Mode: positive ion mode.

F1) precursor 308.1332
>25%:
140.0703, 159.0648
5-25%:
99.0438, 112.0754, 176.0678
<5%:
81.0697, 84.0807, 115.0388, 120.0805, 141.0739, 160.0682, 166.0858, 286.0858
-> Composition C12H22NO8+; not identified further. Confidence 0.97. tR 3.8 min.
Peaks:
  159.0648: C7H11O4+
  99.0438: C5H7O2+

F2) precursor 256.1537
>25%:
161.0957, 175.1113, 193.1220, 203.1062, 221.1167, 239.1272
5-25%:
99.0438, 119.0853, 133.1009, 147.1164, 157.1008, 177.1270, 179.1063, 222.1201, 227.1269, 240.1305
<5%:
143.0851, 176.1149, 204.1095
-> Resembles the [M+NH4]+ spectrum of Ambrosic acid (C=C(C(=O)O)C1CC2(C)C(=O)CCC23OC1CC3C, m/z 282.1700); the precursor differs by -C2H2. That gives C13H18O4 ([M+NH4]+). The link is tentative. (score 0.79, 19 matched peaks). tR 4.0 min.
Peaks:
  239.1272: C13H19O4+
  221.1167: C13H17O3+
  203.1062: C13H15O2+
  193.1220: C12H17O2+
  177.1270: C12H17O+
  175.1113: C12H15O+
  161.0957: C11H13O+
  157.1008: C12H13+
  147.1164: C11H15+
  143.0851: C11H11+
  133.1009: C10H13+
  119.0853: C9H11+
  99.0438: C5H7O2+

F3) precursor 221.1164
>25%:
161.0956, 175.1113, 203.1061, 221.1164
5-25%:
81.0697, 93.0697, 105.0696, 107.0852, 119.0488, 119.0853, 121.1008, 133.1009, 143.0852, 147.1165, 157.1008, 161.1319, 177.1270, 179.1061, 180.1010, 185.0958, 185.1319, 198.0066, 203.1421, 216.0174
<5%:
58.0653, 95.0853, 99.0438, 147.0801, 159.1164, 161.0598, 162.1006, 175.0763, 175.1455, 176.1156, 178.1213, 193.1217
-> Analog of Terrecyclic Acid (C=C1C(=O)CC2C3CCC(C(=O)O)C12CC3(C)C); mass difference -28.0313, -C2H4. Ion C13H17O3+, neutral C13H16O3. The link is tentative. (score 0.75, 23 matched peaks) May be an in-source fragment of F2. tR 4.0 min.
Peaks:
  221.1164: C13H17O3+ precursor
  203.1061: C13H15O2+
  193.1217: C12H17O2+
  185.0958: C13H13O+
  179.1061: C11H15O2+
  177.1270: C12H17O+
  175.1113: C12H15O+
  161.0956: C11H13O+
  159.1164: C12H15+
  157.1008: C12H13+
  147.1165: C11H15+
  147.0801: C10H11O+
  143.0852: C11H11+
  133.1009: C10H13+
  119.0853: C9H11+
  119.0488: C8H7O+
  107.0852: C8H11+
  105.0696: C8H9+
  95.0853: C7H11+
  93.0697: C7H9+

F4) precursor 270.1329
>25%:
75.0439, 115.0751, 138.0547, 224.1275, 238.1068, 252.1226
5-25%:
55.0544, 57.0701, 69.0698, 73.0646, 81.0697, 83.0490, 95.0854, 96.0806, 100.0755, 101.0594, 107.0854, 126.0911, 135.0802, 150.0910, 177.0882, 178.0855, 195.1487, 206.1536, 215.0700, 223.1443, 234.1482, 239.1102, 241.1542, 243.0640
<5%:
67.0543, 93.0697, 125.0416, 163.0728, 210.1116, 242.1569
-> C13H20NO5+; most likely C13H19NO5 as [M+H]+. No structure assigned. Confidence 0.87. tR 4.1 min.
Peaks:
  252.1226: C13H18NO4+
  238.1068: C12H16NO4+
  224.1275: C12H18NO3+
  210.1116: C11H16NO3+
  178.0855: C10H12NO2+
  150.0910: C9H12NO+
  138.0547: C7H8NO2+
  135.0802: C9H11O+
  126.0911: C7H12NO+
  115.0751: C6H11O2+
  107.0854: C8H11+
  101.0594: C5H9O2+
  100.0755: C5H10NO+
  96.0806: C6H10N+
  95.0854: C7H11+
  93.0697: C7H9+
  83.0490: C5H7O+
  81.0697: C6H9+
  75.0439: C3H7O2+
  73.0646: C4H9O+
  69.0698: C5H9+
  67.0543: C5H7+
  57.0701: C4H9+
  55.0544: C4H7+

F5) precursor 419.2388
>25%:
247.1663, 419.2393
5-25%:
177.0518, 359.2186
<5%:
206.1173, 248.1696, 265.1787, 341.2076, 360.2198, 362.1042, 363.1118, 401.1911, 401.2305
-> C22H36NaO6+; most likely C22H36O6 as [M+Na]+. No structure assigned. Confidence 0.94. tR 4.1 min.
Peaks:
  419.2393: C22H36NaO6+ precursor
  359.2186: C20H32NaO4+
  341.2076: C20H30NaO3+
  247.1663: C14H24NaO2+
  177.0518: C8H10NaO3+

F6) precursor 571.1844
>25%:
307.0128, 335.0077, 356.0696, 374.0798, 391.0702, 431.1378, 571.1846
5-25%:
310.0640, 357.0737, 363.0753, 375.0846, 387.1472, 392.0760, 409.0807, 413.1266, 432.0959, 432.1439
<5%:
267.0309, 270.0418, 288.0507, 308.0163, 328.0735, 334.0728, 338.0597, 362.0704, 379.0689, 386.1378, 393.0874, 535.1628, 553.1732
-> Best formula C25H24F2N8O6 as [M+H]+; not identified further. tR 4.5 min.
Peaks:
  571.1846: C25H25F2N8O6+ precursor
  553.1732: C25H23F2N8O5+
  535.1628: C25H21F2N8O4+
  432.0959: C21H13FN6O4+•
  356.0696: C15H8F2N7O2+

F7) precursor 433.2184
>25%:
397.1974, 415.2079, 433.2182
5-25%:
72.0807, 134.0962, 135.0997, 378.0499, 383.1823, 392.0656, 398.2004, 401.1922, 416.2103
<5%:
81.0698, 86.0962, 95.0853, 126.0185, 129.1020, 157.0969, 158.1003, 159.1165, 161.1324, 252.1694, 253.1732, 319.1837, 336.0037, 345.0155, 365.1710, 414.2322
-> Composition C22H34NaO7+; not identified further. This ion alone may not settle the call. Confidence 0.94. tR 4.9 min.
Peaks:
  433.2182: C22H34NaO7+ precursor
  415.2079: C22H32NaO6+
  401.1922: C21H30NaO6+
  95.0853: C7H11+
  81.0698: C6H9+

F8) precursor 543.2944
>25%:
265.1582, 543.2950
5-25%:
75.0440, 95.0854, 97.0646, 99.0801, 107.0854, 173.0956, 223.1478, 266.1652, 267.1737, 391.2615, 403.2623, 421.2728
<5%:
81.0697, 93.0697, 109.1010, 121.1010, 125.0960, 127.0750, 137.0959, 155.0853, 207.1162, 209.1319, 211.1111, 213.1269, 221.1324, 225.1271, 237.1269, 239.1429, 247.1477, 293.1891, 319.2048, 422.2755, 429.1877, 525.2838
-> Ion formula probably C31H43O8+. This ion alone may not settle the call. Confidence 0.62. tR 4.9 min.
Peaks:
  543.2950: C31H43O8+ precursor
  525.2838: C31H41O7+
  421.2728: C28H37O3+
  403.2623: C28H35O2+
  391.2615: C27H35O2+
  319.2048: C23H27O+
  293.1891: C21H25O+
  267.1737: C19H23O+
  266.1652: C19H22O+•
  265.1582: C19H21O+
  247.1477: C19H19+
  239.1429: C17H19O+
  237.1269: C17H17O+
  225.1271: C16H17O+
  223.1478: C17H19+
  221.1324: C17H17+
  213.1269: C15H17O+
  211.1111: C15H15O+
  209.1319: C16H17+
  207.1162: C16H15+
  173.0956: C12H13O+
  155.0853: C12H11+
  137.0959: C9H13O+
  127.0750: C7H11O2+
  125.0960: C8H13O+
  109.1010: C8H13+
  107.0854: C8H11+
  99.0801: C6H11O+
  97.0646: C6H9O+
  95.0854: C7H11+
  93.0697: C7H9+
  81.0697: C6H9+
  75.0440: C3H7O2+

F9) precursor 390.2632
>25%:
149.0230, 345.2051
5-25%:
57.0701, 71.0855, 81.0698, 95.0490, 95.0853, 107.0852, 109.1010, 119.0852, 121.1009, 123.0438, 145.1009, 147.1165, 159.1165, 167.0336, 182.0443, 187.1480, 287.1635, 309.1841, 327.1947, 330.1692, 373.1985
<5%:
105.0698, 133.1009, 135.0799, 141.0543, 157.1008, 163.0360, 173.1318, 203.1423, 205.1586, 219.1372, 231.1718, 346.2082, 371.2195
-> Composition C23H36NO4+; not identified further. Confidence 0.99. tR 4.9 min.
Peaks:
  345.2051: C21H29O4+
  327.1947: C21H27O3+
  309.1841: C21H25O2+
  287.1635: C18H23O3+
  205.1586: C14H21O+
  203.1423: C14H19O+
  187.1480: C14H19+
  182.0443: C8H8NO4+
  167.0336: C8H7O4+
  159.1165: C12H15+
  149.0230: C8H5O3+
  147.1165: C11H15+
  145.1009: C11H13+
  141.0543: C7H9O3+
  133.1009: C10H13+
  123.0438: C7H7O2+
  119.0852: C9H11+
  109.1010: C8H13+
  107.0852: C8H11+
  95.0853: C7H11+
  95.0490: C6H7O+
  81.0698: C6H9+
  71.0855: C5H11+
  57.0701: C4H9+

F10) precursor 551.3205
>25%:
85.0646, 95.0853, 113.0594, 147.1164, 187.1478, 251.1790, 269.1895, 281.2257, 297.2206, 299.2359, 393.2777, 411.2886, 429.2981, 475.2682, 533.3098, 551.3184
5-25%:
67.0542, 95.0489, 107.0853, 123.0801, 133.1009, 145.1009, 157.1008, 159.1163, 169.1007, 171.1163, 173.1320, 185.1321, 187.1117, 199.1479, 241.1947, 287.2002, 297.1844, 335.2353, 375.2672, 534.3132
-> Composition C30H47O9+; not identified further. Confidence 0.93. tR 5.0 min.
Peaks:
  551.3184: C30H47O9+ precursor
  533.3098: C30H45O8+
  475.2682: C27H39O7+
  429.2981: C27H41O4+
  411.2886: C27H39O3+
  393.2777: C27H37O2+
  375.2672: C27H35O+
  299.2359: C21H31O+
  297.2206: C21H29O+
  297.1844: C20H25O2+
  287.2002: C19H27O2+
  281.2257: C21H29+
  269.1895: C19H25O+
  251.1790: C19H23+
  241.1947: C18H25+
  199.1479: C15H19+
  187.1478: C14H19+
  187.1117: C13H15O+
  185.1321: C14H17+
  173.1320: C13H17+
  171.1163: C13H15+
  169.1007: C13H13+
  159.1163: C12H15+
  157.1008: C12H13+
  147.1164: C11H15+
  145.1009: C11H13+
  133.1009: C10H13+
  123.0801: C8H11O+
  113.0594: C6H9O2+
  107.0853: C8H11+
  95.0853: C7H11+
  95.0489: C6H7O+
  85.0646: C5H9O+
  67.0542: C5H7+

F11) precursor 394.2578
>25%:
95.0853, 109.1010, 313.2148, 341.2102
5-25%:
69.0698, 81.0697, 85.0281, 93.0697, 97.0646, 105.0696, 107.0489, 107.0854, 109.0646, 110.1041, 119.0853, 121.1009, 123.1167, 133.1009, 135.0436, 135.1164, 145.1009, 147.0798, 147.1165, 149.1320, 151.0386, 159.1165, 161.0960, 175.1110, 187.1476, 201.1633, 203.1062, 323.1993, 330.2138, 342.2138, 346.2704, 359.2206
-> C22H36NO5+; most likely C22H32O5 as [M+NH4]+. No structure assigned. Confidence 0.98. tR 5.2 min.
Peaks:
  359.2206: C22H31O4+
  341.2102: C22H29O3+
  323.1993: C22H27O2+
  313.2148: C21H29O2+
  203.1062: C13H15O2+
  201.1633: C15H21+
  187.1476: C14H19+
  175.1110: C12H15O+
  161.0960: C11H13O+
  159.1165: C12H15+
  151.0386: C8H7O3+
  149.1320: C11H17+
  147.1165: C11H15+
  147.0798: C10H11O+
  145.1009: C11H13+
  135.1164: C10H15+
  135.0436: C8H7O2+
  133.1009: C10H13+
  123.1167: C9H15+
  119.0853: C9H11+
  109.1010: C8H13+
  109.0646: C7H9O+
  107.0854: C8H11+
  107.0489: C7H7O+
  105.0696: C8H9+
  97.0646: C6H9O+
  95.0853: C7H11+
  93.0697: C7H9+
  85.0281: C4H5O2+
  81.0697: C6H9+
  69.0698: C5H9+

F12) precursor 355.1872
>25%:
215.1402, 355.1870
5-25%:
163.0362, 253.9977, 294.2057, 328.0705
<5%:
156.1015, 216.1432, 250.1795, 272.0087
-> C20H28NaO4+; most likely C20H28O4 as [M+Na]+. No structure assigned. Confidence 0.99. tR 5.2 min.
Peaks:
  355.1870: C20H28NaO4+ precursor
  215.1402: C13H20NaO+
  163.0362: C7H8NaO3+

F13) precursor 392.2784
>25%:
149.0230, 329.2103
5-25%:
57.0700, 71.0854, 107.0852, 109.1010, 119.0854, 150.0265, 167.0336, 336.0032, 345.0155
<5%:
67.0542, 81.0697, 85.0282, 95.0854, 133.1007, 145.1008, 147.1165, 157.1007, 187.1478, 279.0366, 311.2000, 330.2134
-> C23H38NO4+; most likely C23H34O4 as [M+NH4]+. No structure assigned. Likely class: Prenol lipids. Confidence 0.97. tR 5.2 min.
Peaks:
  329.2103: C21H29O3+
  311.2000: C21H27O2+
  167.0336: C8H7O4+
  149.0230: C8H5O3+
  147.1165: C11H15+
  145.1008: C11H13+
  119.0854: C9H11+
  109.1010: C8H13+
  107.0852: C8H11+
  71.0854: C5H11+
  57.0700: C4H9+

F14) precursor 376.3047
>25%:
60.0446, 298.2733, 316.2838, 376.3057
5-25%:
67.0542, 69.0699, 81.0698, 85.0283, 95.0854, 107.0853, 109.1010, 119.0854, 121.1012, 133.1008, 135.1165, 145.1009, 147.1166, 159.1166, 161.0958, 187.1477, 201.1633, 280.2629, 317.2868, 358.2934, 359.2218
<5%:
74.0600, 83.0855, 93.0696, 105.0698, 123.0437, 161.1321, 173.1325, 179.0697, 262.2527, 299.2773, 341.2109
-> Composition C20H42NO5+; not identified further. Confidence 1.00. tR 5.3 min.
Peaks:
  376.3057: C20H42NO5+ precursor
  358.2934: C20H40NO4+
  316.2838: C18H38NO3+
  298.2733: C18H36NO2+
  280.2629: C18H34NO+
  262.2527: C18H32N+
  201.1633: C15H21+
  187.1477: C14H19+
  173.1325: C13H17+
  161.0958: C11H13O+
  159.1166: C12H15+
  147.1166: C11H15+
  145.1009: C11H13+
  135.1165: C10H15+
  133.1008: C10H13+
  123.0437: C7H7O2+
  119.0854: C9H11+
  109.1010: C8H13+
  107.0853: C8H11+
  105.0698: C8H9+
  95.0854: C7H11+
  93.0696: C7H9+
  85.0283: C4H5O2+
  83.0855: C6H11+
  81.0698: C6H9+
  74.0600: C3H8NO+
  69.0699: C5H9+
  67.0542: C5H7+
  60.0446: C2H6NO+

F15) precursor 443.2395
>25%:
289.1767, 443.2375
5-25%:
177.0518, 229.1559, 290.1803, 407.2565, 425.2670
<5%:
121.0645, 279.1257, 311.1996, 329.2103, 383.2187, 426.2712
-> C24H36NaO6+; most likely C24H36O6 as [M+Na]+. No structure assigned. Likely class: Prenol lipids. Confidence 0.97. tR 5.4 min.
Peaks:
  443.2375: C24H36NaO6+ precursor
  383.2187: C22H32NaO4+
  311.1996: C21H27O2+
  289.1767: C16H26NaO3+
  229.1559: C14H22NaO+
  177.0518: C8H10NaO3+

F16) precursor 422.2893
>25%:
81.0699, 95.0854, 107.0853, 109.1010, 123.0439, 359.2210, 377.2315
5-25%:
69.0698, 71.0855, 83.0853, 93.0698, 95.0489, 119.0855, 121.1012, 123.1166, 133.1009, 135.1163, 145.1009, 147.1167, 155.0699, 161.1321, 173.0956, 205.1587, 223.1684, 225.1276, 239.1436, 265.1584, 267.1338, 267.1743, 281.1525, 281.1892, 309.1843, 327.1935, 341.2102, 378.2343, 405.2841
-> C24H40NO5+; most likely C24H36O5 as [M+NH4]+. No structure assigned. Confidence 0.95. tR 5.7 min.
Peaks:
  377.2315: C22H33O5+
  359.2210: C22H31O4+
  341.2102: C22H29O3+
  309.1843: C21H25O2+
  225.1276: C16H17O+
  223.1684: C14H23O2+
  205.1587: C14H21O+
  173.0956: C12H13O+
  161.1321: C12H17+
  155.0699: C8H11O3+
  147.1167: C11H15+
  145.1009: C11H13+
  135.1163: C10H15+
  133.1009: C10H13+
  123.1166: C9H15+
  123.0439: C7H7O2+
  119.0855: C9H11+
  109.1010: C8H13+
  107.0853: C8H11+
  95.0854: C7H11+
  95.0489: C6H7O+
  93.0698: C7H9+
  83.0853: C6H11+
  81.0699: C6H9+
  71.0855: C5H11+
  69.0698: C5H9+

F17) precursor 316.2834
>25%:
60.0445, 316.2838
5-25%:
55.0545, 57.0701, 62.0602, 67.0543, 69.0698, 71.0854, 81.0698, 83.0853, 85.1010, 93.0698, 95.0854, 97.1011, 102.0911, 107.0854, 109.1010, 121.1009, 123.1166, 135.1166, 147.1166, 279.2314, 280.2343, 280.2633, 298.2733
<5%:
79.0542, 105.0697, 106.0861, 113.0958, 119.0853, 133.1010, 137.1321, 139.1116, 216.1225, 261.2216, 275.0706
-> Composition C18H38NO3+; not identified further. Confidence 0.99. tR 5.8 min.
Peaks:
  316.2838: C18H38NO3+ precursor
  298.2733: C18H36NO2+
  280.2633: C18H34NO+
  147.1166: C11H15+
  139.1116: C9H15O+
  137.1321: C10H17+
  135.1166: C10H15+
  133.1010: C10H13+
  123.1166: C9H15+
  119.0853: C9H11+
  113.0958: C7H13O+
  109.1010: C8H13+
  107.0854: C8H11+
  106.0861: C4H12NO2+
  102.0911: C5H12NO+
  97.1011: C7H13+
  95.0854: C7H11+
  93.0698: C7H9+
  85.1010: C6H13+
  83.0853: C6H11+
  81.0698: C6H9+
  79.0542: C6H7+
  71.0854: C5H11+
  69.0698: C5H9+
  67.0543: C5H7+
  62.0602: C2H8NO+
  60.0445: C2H6NO+
  57.0701: C4H9+
  55.0545: C4H7+

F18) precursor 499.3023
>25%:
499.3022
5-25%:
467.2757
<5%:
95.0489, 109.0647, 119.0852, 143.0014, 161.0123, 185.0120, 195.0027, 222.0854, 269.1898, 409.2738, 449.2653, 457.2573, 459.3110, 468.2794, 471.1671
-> C28H44NaO6+; most likely C28H44O6 as [M+Na]+. No structure assigned. Confidence 0.95. tR 5.9 min.
Peaks:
  499.3022: C28H44NaO6+ precursor
  467.2757: C27H40NaO5+
  459.3110: C28H43O5+

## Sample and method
Organism or sample type: Alternaria
Mass spectrometer: Q Exactive
Run details: method: C18 reverse phase, positive ESI, Q Exactive; extract: ethyl acetate; time: 3 weeks; material: fungal culture extract
Project: Chemical and Genetic Fungal Diversity
